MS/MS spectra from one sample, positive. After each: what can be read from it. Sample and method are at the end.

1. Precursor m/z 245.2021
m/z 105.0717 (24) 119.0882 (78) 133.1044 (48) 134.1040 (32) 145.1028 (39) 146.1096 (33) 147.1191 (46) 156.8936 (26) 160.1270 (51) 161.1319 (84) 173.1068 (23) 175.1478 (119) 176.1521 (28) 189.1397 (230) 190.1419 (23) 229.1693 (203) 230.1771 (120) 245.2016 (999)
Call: [M+H]+ of C16H24N2: Xylometazoline, Cc1cc(C(C)(C)C)cc(C)c1CC1=NCCN1. Likely class: Benzene and substituted derivatives. (p = 0.99). Observed at 5.3 min.
Peak assignments: 245.2016 C16H25N2+ (precursor); 229.1693 C15H21N2+; 189.1397 C12H17N2+; 175.1478 C13H19+; 173.1068 C11H13N2+; 161.1319 C12H17+; 145.1028 C11H13+; 105.0717 C8H9+
Ranked candidates for C16H24N2 [M+H]+: Xylometazoline, Cc1cc(C(C)(C)C)cc(C)c1CC1=NCCN1: 99%; not listed: 1%

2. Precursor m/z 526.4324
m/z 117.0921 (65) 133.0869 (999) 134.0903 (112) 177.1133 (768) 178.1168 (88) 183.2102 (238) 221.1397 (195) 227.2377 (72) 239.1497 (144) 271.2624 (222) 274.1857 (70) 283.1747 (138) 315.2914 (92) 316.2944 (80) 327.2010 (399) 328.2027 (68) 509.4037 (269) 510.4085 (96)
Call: Ion C27H60NO8+, likely [M+NH4]+ of C27H56O8; structure open. Likely class: Organooxygen compounds. (p = 0.99). Observed at 9.2 min.
Peak assignments: 509.4037 C27H57O8+; 327.2010 C14H31O8+; 283.1747 C12H27O7+; 271.2624 C17H35O2+; 239.1497 C10H23O6+; 227.2377 C15H31O+; 183.2102 C13H27+; 117.0921 C6H13O2+
Ranked candidates for C27H56O8 [M+NH4]+: CCCCCCCCCCCCCOCCOCCOCCOCCOCCOCCOCCO: 23%; CC(C)CCCCCCCCCCOCCOCCOCCOCCOCCOCCOCCO: 15%; not listed: 62%

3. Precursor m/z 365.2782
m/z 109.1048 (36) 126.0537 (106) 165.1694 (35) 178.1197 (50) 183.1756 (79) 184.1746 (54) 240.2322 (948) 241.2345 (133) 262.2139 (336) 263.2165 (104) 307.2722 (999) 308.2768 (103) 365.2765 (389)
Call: [M+Na]+ of C19H38N2O3: Lauramidopropyl betaine, CCCCCCCCCCCC(=O)NCCC[N+](C)(C)CC(=O)[O-], or an isomer much like it. Likely class: Carboxylic acids and derivatives. (p = 0.97). Observed at 6.3 min.
Peak assignments: 365.2765 C19H38N2NaO3+ (precursor); 262.2139 C15H29NNaO+; 240.2322 C15H30NO+; 183.1756 C12H23O+; 178.1197 C9H17NNaO+
Ranked candidates for C19H38N2O3 [M+Na]+: Lauramidopropyl betaine, CCCCCCCCCCCC(=O)NCCC[N+](C)(C)CC(=O)[O-]: 97%; not listed: 3%

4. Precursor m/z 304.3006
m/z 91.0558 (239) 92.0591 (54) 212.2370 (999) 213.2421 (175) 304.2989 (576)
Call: [M]+ of C21H38N: Benzododecinium, CCCCCCCCCCCC[N+](C)(C)Cc1ccccc1, or an isomer much like it. Likely class: Benzene and substituted derivatives. (p = 0.97). Observed at 7.8 min.
Peak assignments: 304.2989 C21H38N+ (precursor); 212.2370 C14H30N+; 91.0558 C7H7+
Ranked candidates for C21H38N [M]+: Benzododecinium, CCCCCCCCCCCC[N+](C)(C)Cc1ccccc1: 97%; not listed: 3%

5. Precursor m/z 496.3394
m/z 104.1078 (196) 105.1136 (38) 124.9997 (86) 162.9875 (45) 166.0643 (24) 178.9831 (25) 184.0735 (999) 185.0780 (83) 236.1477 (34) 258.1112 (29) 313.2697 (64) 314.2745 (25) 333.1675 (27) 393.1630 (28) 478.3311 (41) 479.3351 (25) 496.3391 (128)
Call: [M+H]+ of LPC 16:0, C24H50NO7P (rule-based lipid annotation). Observed at 7.9 min.
Peak assignments: 496.3391 C24H51NO7P+ (precursor); 478.3311 C24H49NO6P+; 184.0735 C5H15NO4P+; 124.9997 C2H6O4P+; 104.1078 C5H14NO+

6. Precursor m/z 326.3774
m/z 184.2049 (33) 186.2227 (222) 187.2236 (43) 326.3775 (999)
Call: [M]+ of C22H48N: Didecyl-dimethylammonium, CCCCCCCCCC[N+](C)(C)CCCCCCCCCC, or an isomer much like it. Likely class: Organonitrogen compounds. (p = 0.96). Observed at 8.9 min.
Peak assignments: 326.3775 C22H48N+ (precursor); 186.2227 C12H28N+; 184.2049 C12H26N+
Ranked candidates for C22H48N [M]+: Didecyl-dimethylammonium, CCCCCCCCCC[N+](C)(C)CCCCCCCCCC: 96%; not listed: 4%

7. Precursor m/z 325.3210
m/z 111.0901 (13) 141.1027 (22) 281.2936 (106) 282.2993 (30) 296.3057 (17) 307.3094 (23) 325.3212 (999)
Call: Ion formula C20H41N2O+; adduct and structure open. (p = 0.98). Observed at 7.9 min.
Peak assignments: 325.3212 C20H41N2O+ (precursor); 307.3094 C20H39N2+; 281.2936 C18H37N2+; 141.1027 C7H13N2O+; 111.0901 C6H11N2+

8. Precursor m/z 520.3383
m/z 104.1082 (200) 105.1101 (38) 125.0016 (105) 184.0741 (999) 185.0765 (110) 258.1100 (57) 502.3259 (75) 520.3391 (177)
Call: Fragments are those of a lysophosphatidylcholine. Mass fits LPC 18:2, C26H50NO7P, as [M+H]+. Observed at 7.6 min.
Peak assignments: 520.3391 C26H51NO7P+ (precursor); 502.3259 C26H49NO6P+; 125.0016 C2H6O4P+; 104.1082 C5H14NO+

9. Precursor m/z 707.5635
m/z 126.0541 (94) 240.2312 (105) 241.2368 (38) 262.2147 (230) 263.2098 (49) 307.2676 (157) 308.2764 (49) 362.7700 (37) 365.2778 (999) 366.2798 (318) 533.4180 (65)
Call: Ion formula C38H76N4NaO6+; adduct and structure open. Likely class: Carboxylic acids and derivatives. (p = 0.98). Observed at 6.3 min.
Peak assignments: 533.4180 C31H58NaO5+; 307.2676 C14H35N4O3+; 240.2312 C15H30NO+

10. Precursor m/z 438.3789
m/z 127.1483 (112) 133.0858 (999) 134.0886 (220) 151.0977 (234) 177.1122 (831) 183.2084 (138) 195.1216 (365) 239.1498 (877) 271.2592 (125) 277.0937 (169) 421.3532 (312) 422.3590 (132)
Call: Ion C23H52NO6+, likely [M+NH4]+ of C23H48O6; structure open. Likely class: Organooxygen compounds. (p = 0.95). Observed at 9.3 min.
Peak assignments: 421.3532 C23H49O6+; 239.1498 C10H23O6+; 195.1216 C8H19O5+; 151.0977 C6H15O4+; 127.1483 C9H19+
Ranked candidates for C23H48O6 [M+NH4]+: 2-[2-[2-[2-(2-tridecoxyethoxy)ethoxy]ethoxy]ethoxy]ethanol, CCCCCCCCCCCCCOCCOCCOCCOCCOCCO: 21%; not listed: 79%

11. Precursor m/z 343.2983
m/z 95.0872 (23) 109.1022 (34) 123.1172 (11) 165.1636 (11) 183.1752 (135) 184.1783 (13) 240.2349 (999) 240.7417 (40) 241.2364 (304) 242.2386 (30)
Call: Ion formula C19H39N2O3+; adduct and structure open. Likely class: Carboxylic acids and derivatives. (p = 1.00). Observed at 6.3 min.
Peak assignments: 240.2349 C15H30NO+; 183.1752 C12H23O+

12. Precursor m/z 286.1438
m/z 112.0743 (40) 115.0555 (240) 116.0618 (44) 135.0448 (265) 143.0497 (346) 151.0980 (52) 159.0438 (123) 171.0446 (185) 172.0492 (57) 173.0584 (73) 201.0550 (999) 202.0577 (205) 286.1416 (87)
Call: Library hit: Piperine; C17H19NO3; [M+H]+; O=C(C=CC=Cc1ccc2c(c1)OCO2)N1CCCCC1. Compound class: Alkaloids and derivatives. Observed at 6.8 min.
Peak assignments: 286.1416 C17H20NO3+ (precursor); 201.0550 C12H9O3+; 173.0584 C11H9O2+; 171.0446 C11H7O2+; 159.0438 C10H7O2+; 143.0497 C10H7O+; 135.0448 C8H7O2+; 115.0555 C9H7+; 112.0743 C6H10NO+

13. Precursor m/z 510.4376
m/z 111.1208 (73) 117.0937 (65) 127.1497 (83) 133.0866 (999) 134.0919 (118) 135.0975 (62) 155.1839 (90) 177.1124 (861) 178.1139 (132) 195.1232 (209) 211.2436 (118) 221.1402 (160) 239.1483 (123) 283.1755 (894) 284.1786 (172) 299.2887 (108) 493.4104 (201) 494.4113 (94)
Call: Ion C27H60NO7+, likely [M+NH4]+ of C27H56O7; structure open. Likely class: Organooxygen compounds. (p = 0.96). Observed at 10.2 min.
Peak assignments: 493.4104 C27H57O7+; 283.1755 C12H27O7+; 239.1483 C10H23O6+; 211.2436 C15H31+; 195.1232 C8H19O5+; 127.1497 C9H19+
Ranked candidates for C27H56O7 [M+NH4]+: CCCCCCCCCCCCCCCOCCOCCOCCOCCOCCOCCO: 45%; not listed: 55%

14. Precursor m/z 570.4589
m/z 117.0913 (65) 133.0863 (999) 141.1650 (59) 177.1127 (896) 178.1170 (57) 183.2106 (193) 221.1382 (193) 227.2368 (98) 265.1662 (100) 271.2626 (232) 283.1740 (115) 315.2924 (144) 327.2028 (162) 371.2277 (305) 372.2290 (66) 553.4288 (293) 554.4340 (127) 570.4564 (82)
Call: Ion C29H64NO9+, likely [M+NH4]+ of C29H60O9; structure open. Likely class: Organooxygen compounds. (p = 0.91). Observed at 9.2 min.
Peak assignments: 570.4564 C29H64NO9+ (precursor); 553.4288 C29H61O9+; 371.2277 C16H35O9+; 327.2028 C14H31O8+; 283.1740 C12H27O7+; 271.2626 C17H35O2+; 265.1662 C12H25O6+; 227.2368 C15H31O+; 221.1382 C10H21O5+; 183.2106 C13H27+; 141.1650 C10H21+; 117.0913 C6H13O2+
Ranked candidates for C29H60O9 [M+NH4]+: CCCCCCCCCCCCCOCCOCCOCCOCCOCCOCCOCCOCCO: 33%; CC(C)CCCCCCCCCCOCCOCCOCCOCCOCCOCCOCCOCCO: 7%; not listed: 60%

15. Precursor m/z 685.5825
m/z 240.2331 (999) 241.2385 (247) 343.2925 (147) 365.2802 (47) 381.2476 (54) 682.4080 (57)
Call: Ion formula C38H77N4O6+; adduct and structure open. (p = 0.97). Observed at 6.3 min.
Peak assignments: 343.2925 C19H39N2O3+; 240.2331 C15H30NO+
Ranked candidates for C19H38N2O3 [2M+H]+: Lauramidopropyl betaine, CCCCCCCCCCCC(=O)NCCC[N+](C)(C)CC(=O)[O-]: 30%; not listed: 70%

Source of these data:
Source given for the study: Homo sapiens
Acquired on: maXis
Preparation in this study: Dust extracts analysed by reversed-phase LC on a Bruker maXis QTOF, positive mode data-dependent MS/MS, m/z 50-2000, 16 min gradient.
Material: child mattress dust
Health: no asthma
Study: Mattress Dust
Keywords: asthma
Accession: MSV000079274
